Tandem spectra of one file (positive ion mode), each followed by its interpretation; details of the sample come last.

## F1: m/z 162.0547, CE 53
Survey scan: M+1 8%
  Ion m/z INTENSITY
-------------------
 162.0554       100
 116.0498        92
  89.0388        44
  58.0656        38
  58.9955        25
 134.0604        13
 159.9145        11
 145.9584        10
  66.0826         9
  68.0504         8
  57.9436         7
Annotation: C9H8NO2+; most likely C9H7NO2 as [M+H]+. No structure assigned. (p = 0.92). Observed at 302 s.
Peaks: 89.0388 C7H5+; 116.0498 C8H6N+; 134.0604 C8H8NO+; 162.0554 C9H8NO2+ precursor
Chance of each structure for C9H7NO2 [M+H]+: 2,8-Quinolinediol, O=c1ccc2cccc(O)c2[nH]1, p=0.16; 2,4-Quinolinediol, Oc1cc(O)c2ccccc2n1, p=0.06; 3-hydroxy-1H-quinolin-2-one, O=c1[nH]c2ccccc2cc1O, p=0.05; something else, p=0.73

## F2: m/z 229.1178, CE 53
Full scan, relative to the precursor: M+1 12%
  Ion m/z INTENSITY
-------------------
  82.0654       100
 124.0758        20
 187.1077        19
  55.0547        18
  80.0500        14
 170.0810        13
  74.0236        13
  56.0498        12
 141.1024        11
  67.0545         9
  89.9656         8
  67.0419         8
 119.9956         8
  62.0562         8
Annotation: Ion formula C10H17N2O4+; adduct and structure open. Likely class: Carboxylic acids and derivatives. (p = 1.00). Observed at 306 s.
Peaks: 55.0547 C4H7+; 56.0498 C3H6N+; 67.0545 C5H7+; 74.0236 C2H4NO2+; 80.0500 C5H6N+; 82.0654 C5H8N+; 124.0758 C7H10NO+; 141.1024 C7H13N2O+; 170.0810 C8H12NO3+; 187.1077 C8H15N2O3+

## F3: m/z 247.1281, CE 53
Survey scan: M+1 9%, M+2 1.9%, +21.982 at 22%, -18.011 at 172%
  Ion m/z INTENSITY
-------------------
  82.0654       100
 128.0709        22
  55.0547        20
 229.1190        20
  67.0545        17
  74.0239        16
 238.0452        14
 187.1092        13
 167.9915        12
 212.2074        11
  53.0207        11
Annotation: Ion formula C10H19N2O5+; adduct and structure open. Likely class: Carboxylic acids and derivatives. (p = 0.99). Observed at 309 s.
Peaks: 55.0547 C4H7+; 67.0545 C5H7+; 74.0239 C2H4NO2+; 82.0654 C5H8N+; 128.0709 C6H10NO2+; 187.1092 C8H15N2O3+; 229.1190 C10H17N2O4+

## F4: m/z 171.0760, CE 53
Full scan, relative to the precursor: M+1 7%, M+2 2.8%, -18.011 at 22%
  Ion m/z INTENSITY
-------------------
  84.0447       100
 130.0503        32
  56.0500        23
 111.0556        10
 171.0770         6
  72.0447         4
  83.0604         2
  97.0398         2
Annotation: Ion formula C7H11N2O3+; adduct and structure open. (p = 1.00). Observed at 309 s.
Peaks: 56.0500 C3H6N+; 84.0447 C4H6NO+; 111.0556 C5H7N2O+; 130.0503 C5H8NO3+; 171.0770 C7H11N2O3+ precursor

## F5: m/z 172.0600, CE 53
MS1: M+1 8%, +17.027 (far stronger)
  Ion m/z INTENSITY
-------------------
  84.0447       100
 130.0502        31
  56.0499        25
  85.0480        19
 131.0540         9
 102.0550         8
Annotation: Ion formula C7H10NO4+; adduct and structure open. (p = 0.99). Observed at 309 s.
Peaks: 56.0499 C3H6N+; 84.0447 C4H6NO+; 102.0550 C4H8NO2+; 130.0502 C5H8NO3+

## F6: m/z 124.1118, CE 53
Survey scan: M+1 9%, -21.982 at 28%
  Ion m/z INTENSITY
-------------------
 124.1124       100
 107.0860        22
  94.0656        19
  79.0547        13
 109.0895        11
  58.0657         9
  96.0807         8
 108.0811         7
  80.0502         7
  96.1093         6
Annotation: C8H14N+; most likely C8H13N as [M+H]+. No structure assigned. (p = 0.70). Observed at 315 s.
Peaks: 58.0657 C3H8N+; 79.0547 C6H7+; 80.0502 C5H6N+; 94.0656 C6H8N+; 96.0807 C6H10N+; 107.0860 C8H11+; 108.0811 C7H10N+; 124.1124 C8H14N+ precursor

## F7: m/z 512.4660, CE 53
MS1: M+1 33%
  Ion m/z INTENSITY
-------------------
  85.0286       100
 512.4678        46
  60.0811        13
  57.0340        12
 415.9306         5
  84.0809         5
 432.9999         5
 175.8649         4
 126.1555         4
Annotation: Ion formula C31H62NO4+; adduct and structure open. (p = 1.00). Observed at 322 s.
Peaks: 57.0340 C3H5O+; 60.0811 C3H10N+; 84.0809 C5H10N+; 85.0286 C4H5O2+; 512.4678 C31H62NO4+ precursor

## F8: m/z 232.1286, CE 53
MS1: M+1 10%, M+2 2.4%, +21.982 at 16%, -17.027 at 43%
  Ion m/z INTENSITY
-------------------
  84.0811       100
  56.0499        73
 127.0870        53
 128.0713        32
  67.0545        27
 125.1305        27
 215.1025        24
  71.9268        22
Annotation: C9H18N3O4+; most likely C9H17N3O4 as [M+H]+. No structure assigned. Likely class: Carboxylic acids and derivatives. (p = 0.88). Observed at 322 s.
Peaks: 56.0499 C3H6N+; 67.0545 C5H7+; 84.0811 C5H10N+; 127.0870 C6H11N2O+; 128.0713 C6H10NO2+; 215.1025 C9H15N2O4+
Chance of each structure: N-acetylhomocitrulline, CC(=O)NC(CCCCNC(N)=O)C(=O)O as [M+H]+, p=0.35; N6-[(2-Propynyloxy)carbonyl]-lysine, C#COC(=O)NCCCCC(N)C(=O)O as [M+NH4]+, p=0.03; something else, p=0.62

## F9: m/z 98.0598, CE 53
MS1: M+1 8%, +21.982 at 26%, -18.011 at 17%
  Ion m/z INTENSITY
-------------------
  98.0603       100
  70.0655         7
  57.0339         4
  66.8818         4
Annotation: Ion formula C5H8NO+; adduct and structure open. (p = 0.98). Observed at 322 s.
Peaks: 57.0339 C3H5O+; 70.0655 C4H8N+; 98.0603 C5H8NO+ precursor

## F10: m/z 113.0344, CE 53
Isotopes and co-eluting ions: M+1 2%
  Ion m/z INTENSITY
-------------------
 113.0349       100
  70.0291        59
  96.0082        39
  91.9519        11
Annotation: C4H5N2O2+; most likely C4H4N2O2 as [M+H]+. No structure assigned. (p = 0.99). Observed at 325 s.
Peaks: 70.0291 C3H4NO+; 96.0082 C4H2NO2+; 113.0349 C4H5N2O2+ precursor
Chance of each structure for C4H4N2O2 [M+H]+: Uracil, O=c1cc[nH]c(=O)[nH]1, p=0.25; 4-iminooxazin-3-one, N=c1cco[nH]c1=O, p=0.09; something else, p=0.66

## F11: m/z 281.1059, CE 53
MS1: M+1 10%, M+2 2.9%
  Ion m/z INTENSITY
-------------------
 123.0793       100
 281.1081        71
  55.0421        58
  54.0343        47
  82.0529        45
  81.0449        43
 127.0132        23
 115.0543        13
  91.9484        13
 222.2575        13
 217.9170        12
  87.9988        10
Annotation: Ion formula probably C12H17N4O2S+. (p = 0.73). Observed at 326 s.
Peaks: 54.0343 C3H4N+; 81.0449 C4H5N2+; 115.0543 C9H7+; 123.0793 C6H9N3+•; 281.1081 C12H17N4O2S+ precursor

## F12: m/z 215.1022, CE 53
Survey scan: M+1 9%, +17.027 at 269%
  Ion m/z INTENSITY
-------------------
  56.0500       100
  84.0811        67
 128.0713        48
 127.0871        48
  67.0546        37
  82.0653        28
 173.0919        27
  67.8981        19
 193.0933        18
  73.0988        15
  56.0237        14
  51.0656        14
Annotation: Ion formula C9H15N2O4+; adduct and structure open. Likely class: Carboxylic acids and derivatives. (p = 1.00). Observed at 329 s.
Peaks: 56.0500 C3H6N+; 67.0546 C5H7+; 82.0653 C5H8N+; 84.0811 C5H10N+; 127.0871 C6H11N2O+; 128.0713 C6H10NO2+; 173.0919 C7H13N2O3+

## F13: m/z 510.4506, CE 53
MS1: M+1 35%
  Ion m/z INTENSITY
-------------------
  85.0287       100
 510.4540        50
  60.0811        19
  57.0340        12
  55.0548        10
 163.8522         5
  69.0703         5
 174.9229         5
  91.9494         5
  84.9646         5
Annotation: Ion formula C31H60NO4+; adduct and structure open. Likely class: Fatty Acyls. (p = 0.99). Observed at 329 s.
Peaks: 55.0548 C4H7+; 57.0340 C3H5O+; 60.0811 C3H10N+; 69.0703 C5H9+; 85.0287 C4H5O2+; 510.4540 C31H60NO4+ precursor

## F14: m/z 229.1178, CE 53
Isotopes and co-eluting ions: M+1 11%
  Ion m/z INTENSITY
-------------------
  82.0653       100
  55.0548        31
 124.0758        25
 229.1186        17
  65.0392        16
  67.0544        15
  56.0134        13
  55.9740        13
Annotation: Ion formula C10H17N2O4+; adduct and structure open. Likely class: Carboxylic acids and derivatives. (p = 1.00). Observed at 329 s.
Peaks: 55.0548 C4H7+; 56.0134 C2H2NO+; 65.0392 C5H5+; 67.0544 C5H7+; 82.0653 C5H8N+; 124.0758 C7H10NO+; 229.1186 C10H17N2O4+ precursor

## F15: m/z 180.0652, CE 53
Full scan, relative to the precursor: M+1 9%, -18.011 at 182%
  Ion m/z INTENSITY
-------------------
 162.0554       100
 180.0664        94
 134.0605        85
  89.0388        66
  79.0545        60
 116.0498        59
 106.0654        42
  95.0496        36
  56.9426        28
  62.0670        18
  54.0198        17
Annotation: C9H10NO3+; most likely C9H9NO3 as [M+H]+. No structure assigned. (p = 0.84). Observed at 332 s.
Peaks: 79.0545 C6H7+; 89.0388 C7H5+; 95.0496 C6H7O+; 106.0654 C7H8N+; 116.0498 C8H6N+; 134.0605 C8H8NO+; 162.0554 C9H8NO2+; 180.0664 C9H10NO3+ precursor

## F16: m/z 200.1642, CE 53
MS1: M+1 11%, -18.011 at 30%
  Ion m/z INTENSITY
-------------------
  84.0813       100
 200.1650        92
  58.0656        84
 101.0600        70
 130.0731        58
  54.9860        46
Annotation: Ion formula C11H22NO2+; adduct and structure open. (p = 0.91). Observed at 332 s.
Peaks: 58.0656 C3H8N+; 84.0813 C5H10N+; 101.0600 C5H9O2+; 200.1650 C11H22NO2+ precursor

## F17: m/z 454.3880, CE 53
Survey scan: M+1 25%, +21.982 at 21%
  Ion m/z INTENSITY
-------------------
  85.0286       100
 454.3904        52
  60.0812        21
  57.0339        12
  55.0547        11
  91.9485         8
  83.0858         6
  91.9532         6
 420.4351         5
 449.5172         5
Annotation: Ion formula C27H52NO4+; adduct and structure open. (p = 1.00). Observed at 339 s.
Peaks: 55.0547 C4H7+; 57.0339 C3H5O+; 60.0812 C3H10N+; 83.0858 C6H11+; 85.0286 C4H5O2+; 454.3904 C27H52NO4+ precursor

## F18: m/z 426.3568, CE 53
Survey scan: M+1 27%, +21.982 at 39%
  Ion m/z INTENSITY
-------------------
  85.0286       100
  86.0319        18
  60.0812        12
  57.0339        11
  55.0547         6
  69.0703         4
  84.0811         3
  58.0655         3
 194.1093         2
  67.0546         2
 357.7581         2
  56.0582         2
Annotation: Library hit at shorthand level: CAR 18:1 | C25H47NO4 | [M+H]+. The chain is known only by its carbons and double bonds. Class: acylcarnitine. Observed at 342 s.
Peaks: 55.0547 C4H7+; 57.0339 C3H5O+; 60.0812 C3H10N+; 67.0546 C5H7+; 69.0703 C5H9+; 85.0286 C4H5O2+

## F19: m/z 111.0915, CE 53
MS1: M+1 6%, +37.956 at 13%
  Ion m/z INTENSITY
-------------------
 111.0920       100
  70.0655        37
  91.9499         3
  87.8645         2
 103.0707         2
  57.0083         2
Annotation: Ion formula C6H11N2+; adduct and structure open. (p = 0.99). Observed at 342 s.
Peaks: 70.0655 C4H8N+; 111.0920 C6H11N2+ precursor

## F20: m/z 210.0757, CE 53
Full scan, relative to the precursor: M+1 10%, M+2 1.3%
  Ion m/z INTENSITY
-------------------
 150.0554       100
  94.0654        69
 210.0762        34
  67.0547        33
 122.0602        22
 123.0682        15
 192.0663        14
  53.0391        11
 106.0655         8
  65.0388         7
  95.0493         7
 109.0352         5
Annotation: C10H12NO4+; most likely C10H11NO4 as [M+H]+. No structure assigned. Likely class: Pyridines and derivatives. (p = 0.88). Observed at 342 s.
Peaks: 53.0391 C4H5+; 65.0388 C5H5+; 67.0547 C5H7+; 94.0654 C6H8N+; 95.0493 C6H7O+; 106.0655 C7H8N+; 122.0602 C7H8NO+; 123.0682 C7H9NO+•; 150.0554 C8H8NO2+; 192.0663 C10H10NO3+; 210.0762 C10H12NO4+ precursor
Chance of each structure for C10H11NO4 [M+H]+: (4-formyl-5-hydroxy-6-methyl-3-pyridinyl)methyl acetate, CC(=O)OCc1cnc(C)c(O)c1C=O (in silico), p=0.17; 3-(4-formyl-5-hydroxy-6-methyl-3-pyridinyl)propanoic acid, Cc1ncc(CCC(=O)O)c(C=O)c1O, p=0.05; something else, p=0.78

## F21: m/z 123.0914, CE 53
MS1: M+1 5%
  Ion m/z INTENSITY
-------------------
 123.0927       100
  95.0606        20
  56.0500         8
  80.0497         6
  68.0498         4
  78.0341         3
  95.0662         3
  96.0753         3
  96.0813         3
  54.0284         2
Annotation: C7H11N2+; most likely C7H10N2 as [M+H]+. No structure assigned. (p = 0.95). Observed at 342 s.
Peaks: 56.0500 C3H6N+; 68.0498 C4H6N+; 78.0341 C5H4N+; 80.0497 C5H6N+; 95.0606 C5H7N2+; 96.0813 C6H10N+; 123.0927 C7H11N2+ precursor

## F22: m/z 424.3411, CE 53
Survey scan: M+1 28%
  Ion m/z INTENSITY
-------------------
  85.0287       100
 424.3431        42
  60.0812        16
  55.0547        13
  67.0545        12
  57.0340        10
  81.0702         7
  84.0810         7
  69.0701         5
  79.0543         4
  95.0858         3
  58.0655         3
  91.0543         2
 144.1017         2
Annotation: Ion formula C25H46NO4+; adduct and structure open. Likely class: Fatty Acyls. (p = 1.00). Observed at 345 s.
Peaks: 55.0547 C4H7+; 57.0340 C3H5O+; 60.0812 C3H10N+; 67.0545 C5H7+; 69.0701 C5H9+; 81.0702 C6H9+; 84.0810 C5H10N+; 85.0287 C4H5O2+; 424.3431 C25H46NO4+ precursor

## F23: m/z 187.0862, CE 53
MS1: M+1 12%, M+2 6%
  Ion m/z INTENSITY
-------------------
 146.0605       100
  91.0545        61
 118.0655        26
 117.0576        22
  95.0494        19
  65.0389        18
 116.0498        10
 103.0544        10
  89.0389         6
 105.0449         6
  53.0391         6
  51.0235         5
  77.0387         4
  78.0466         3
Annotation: Ion formula C11H11N2O+; adduct and structure open. (p = 0.99). Observed at 345 s.
Peaks: 51.0235 C4H3+; 53.0391 C4H5+; 65.0389 C5H5+; 77.0387 C6H5+; 89.0389 C7H5+; 91.0545 C7H7+; 95.0494 C6H7O+; 103.0544 C8H7+; 105.0449 C6H5N2+; 116.0498 C8H6N+; 117.0576 C8H7N+•; 118.0655 C8H8N+; 146.0605 C9H8NO+

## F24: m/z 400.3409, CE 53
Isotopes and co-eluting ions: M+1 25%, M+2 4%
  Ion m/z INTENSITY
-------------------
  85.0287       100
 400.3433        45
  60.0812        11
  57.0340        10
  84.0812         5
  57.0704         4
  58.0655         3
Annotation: Ion formula C23H46NO4+; adduct and structure open. (p = 1.00). Observed at 348 s.
Peaks: 57.0340 C3H5O+; 57.0704 C4H9+; 60.0812 C3H10N+; 84.0812 C5H10N+; 85.0287 C4H5O2+; 400.3433 C23H46NO4+ precursor

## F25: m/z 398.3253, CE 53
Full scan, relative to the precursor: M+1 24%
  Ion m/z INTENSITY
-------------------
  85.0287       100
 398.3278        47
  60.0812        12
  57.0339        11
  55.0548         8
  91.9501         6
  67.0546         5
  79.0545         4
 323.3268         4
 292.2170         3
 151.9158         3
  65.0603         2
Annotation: Ion formula C23H44NO4+; adduct and structure open. Likely class: Fatty Acyls. (p = 1.00). Observed at 349 s.
Peaks: 55.0548 C4H7+; 57.0339 C3H5O+; 60.0812 C3H10N+; 67.0546 C5H7+; 79.0545 C6H7+; 85.0287 C4H5O2+; 398.3278 C23H44NO4+ precursor

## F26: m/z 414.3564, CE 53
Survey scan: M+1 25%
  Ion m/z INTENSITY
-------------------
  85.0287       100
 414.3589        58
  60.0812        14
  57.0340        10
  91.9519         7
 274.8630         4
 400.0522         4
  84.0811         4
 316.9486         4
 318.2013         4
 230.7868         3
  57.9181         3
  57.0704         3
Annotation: Ion formula C24H48NO4+; adduct and structure open. Likely class: Fatty Acyls. (p = 1.00). Observed at 349 s.
Peaks: 57.0340 C3H5O+; 60.0812 C3H10N+; 85.0287 C4H5O2+; 414.3589 C24H48NO4+ precursor

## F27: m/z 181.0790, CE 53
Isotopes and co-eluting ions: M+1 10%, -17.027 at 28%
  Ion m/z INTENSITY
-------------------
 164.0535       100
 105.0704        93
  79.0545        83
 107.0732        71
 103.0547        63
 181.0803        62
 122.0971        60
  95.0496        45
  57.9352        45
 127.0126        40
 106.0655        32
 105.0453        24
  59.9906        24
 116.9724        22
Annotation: C9H13N2S+; most likely C9H12N2S as [M+H]+. No structure assigned. (p = 0.97). Observed at 355 s.
Peaks: 59.9906 CH2NS+; 79.0545 C6H7+; 103.0547 C8H7+; 105.0453 C6H5N2+; 105.0704 C8H9+; 106.0655 C7H8N+; 107.0732 C7H9N+•; 122.0971 C8H12N+; 164.0535 C9H10NS+; 181.0803 C9H13N2S+ precursor
Chance of each structure for C9H12N2S [M+H]+: (2,6-dimethylphenyl)thiourea, Cc1cccc(C)c1NC(N)=S, p=0.18; something else, p=0.82

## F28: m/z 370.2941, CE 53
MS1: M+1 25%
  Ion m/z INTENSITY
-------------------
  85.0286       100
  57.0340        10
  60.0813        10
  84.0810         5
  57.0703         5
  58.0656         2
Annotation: Ion formula C21H40NO4+; adduct and structure open. Likely class: Fatty Acyls. (p = 1.00). Observed at 358 s.
Peaks: 57.0340 C3H5O+; 57.0703 C4H9+; 60.0813 C3H10N+; 84.0810 C5H10N+; 85.0286 C4H5O2+

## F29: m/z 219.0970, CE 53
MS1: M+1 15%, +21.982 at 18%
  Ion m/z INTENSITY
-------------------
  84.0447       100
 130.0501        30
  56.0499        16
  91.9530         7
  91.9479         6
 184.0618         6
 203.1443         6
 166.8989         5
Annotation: C8H15N2O5+; most likely C8H14N2O5 as [M+H]+. No structure assigned. Likely class: Carboxylic acids and derivatives. (p = 0.99). Observed at 358 s.
Peaks: 56.0499 C3H6N+; 84.0447 C4H6NO+; 130.0501 C5H8NO3+; 184.0618 C8H10NO4+
Chance of each structure for C8H14N2O5 [M+H]+: Alanine glutamate, CC(N)C(=O)NC(CCC(=O)O)C(=O)O, p=0.30; CC(NC(=O)CCC(N)C(=O)O)C(=O)O, p=0.13; N-lactoylglutamine, CC(O)C(=O)NC(CCC(N)=O)C(=O)O, p=0.06; something else, p=0.51

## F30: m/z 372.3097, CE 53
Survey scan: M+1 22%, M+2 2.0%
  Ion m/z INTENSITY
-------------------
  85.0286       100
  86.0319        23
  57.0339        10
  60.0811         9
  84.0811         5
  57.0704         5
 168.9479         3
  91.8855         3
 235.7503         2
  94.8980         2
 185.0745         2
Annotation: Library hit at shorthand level: CAR 14:0 | C21H41NO4 | [M+H]+. The spectrum gives chain length, not branching or attachment site. Compound class: acylcarnitine. Observed at 361 s.
Peaks: 57.0339 C3H5O+; 57.0704 C4H9+; 60.0811 C3H10N+; 85.0286 C4H5O2+

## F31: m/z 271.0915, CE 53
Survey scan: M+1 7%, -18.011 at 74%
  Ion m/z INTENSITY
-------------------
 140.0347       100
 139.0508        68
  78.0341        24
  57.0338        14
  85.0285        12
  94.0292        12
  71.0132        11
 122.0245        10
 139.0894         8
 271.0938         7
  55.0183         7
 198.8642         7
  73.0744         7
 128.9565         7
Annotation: C11H15N2O6+; most likely C11H14N2O6 as [M+H]+. No structure assigned. (p = 0.82). Observed at 362 s.
Peaks: 55.0183 C3H3O+; 57.0338 C3H5O+; 71.0132 C3H3O2+; 78.0341 C5H4N+; 85.0285 C4H5O2+; 94.0292 C5H4NO+; 122.0245 C6H4NO2+; 139.0508 C6H7N2O2+; 140.0347 C6H6NO3+; 271.0938 C11H15N2O6+ precursor
Chance of each structure for C11H14N2O6 [M+H]+: 1 Beta-ribofuranosylpyridin-4-one 3-carboxamide, NC(=O)c1cn(C2OC(CO)C(O)C2O)ccc1=O, p=0.13; NC(=O)c1cccn(C2OC(CO)C(O)C2O)c1=O, p=0.06; something else, p=0.81

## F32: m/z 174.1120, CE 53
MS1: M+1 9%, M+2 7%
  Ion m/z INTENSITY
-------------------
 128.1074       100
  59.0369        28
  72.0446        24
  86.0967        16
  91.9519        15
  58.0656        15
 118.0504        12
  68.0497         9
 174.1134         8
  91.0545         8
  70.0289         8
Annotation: C8H16NO3+; most likely C8H15NO3 as [M+H]+. No structure assigned. Likely class: Carboxylic acids and derivatives. (p = 0.99). Observed at 365 s.
Peaks: 58.0656 C3H8N+; 68.0497 C4H6N+; 70.0289 C3H4NO+; 72.0446 C3H6NO+; 86.0967 C5H12N+; 91.0545 C7H7+; 118.0504 C4H8NO3+; 128.1074 C7H14NO+; 174.1134 C8H16NO3+ precursor
Chance of each structure for C8H15NO3 [M+H]+: N-acetyl-l-leucine, CC(=O)NC(CC(C)C)C(=O)O, p=0.38; N-Acetyl-allo-isoleucine, CCC(C)C(NC(C)=O)C(=O)O, p=0.04; 3-methyl-2-(2-oxopropylamino)butanoic acid, CC(=O)CNC(C(=O)O)C(C)C, p=0.03; something else, p=0.55

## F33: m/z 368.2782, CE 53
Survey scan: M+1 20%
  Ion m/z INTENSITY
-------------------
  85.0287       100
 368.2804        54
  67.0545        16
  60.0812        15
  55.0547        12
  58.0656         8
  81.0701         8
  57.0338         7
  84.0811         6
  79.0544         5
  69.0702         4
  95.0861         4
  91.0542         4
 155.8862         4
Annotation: Ion formula C21H38NO4+; adduct and structure open. Likely class: Fatty Acyls. (p = 1.00). Observed at 365 s.
Peaks: 55.0547 C4H7+; 57.0338 C3H5O+; 58.0656 C3H8N+; 60.0812 C3H10N+; 67.0545 C5H7+; 69.0702 C5H9+; 79.0544 C6H7+; 81.0701 C6H9+; 84.0811 C5H10N+; 85.0287 C4H5O2+; 368.2804 C21H38NO4+ precursor

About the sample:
Source: Rattus norvegicus
Mass spectrometer: Thermo Q Exactive Orbitrap
Sample: time: 3 weeks treatment; material: serum; treatment: vehicle (saline); health: control (group housed); group: Control; chromatography: HILIC; SeQuant ZIC-HILIC (150 x 2.1mm,5um)
Study: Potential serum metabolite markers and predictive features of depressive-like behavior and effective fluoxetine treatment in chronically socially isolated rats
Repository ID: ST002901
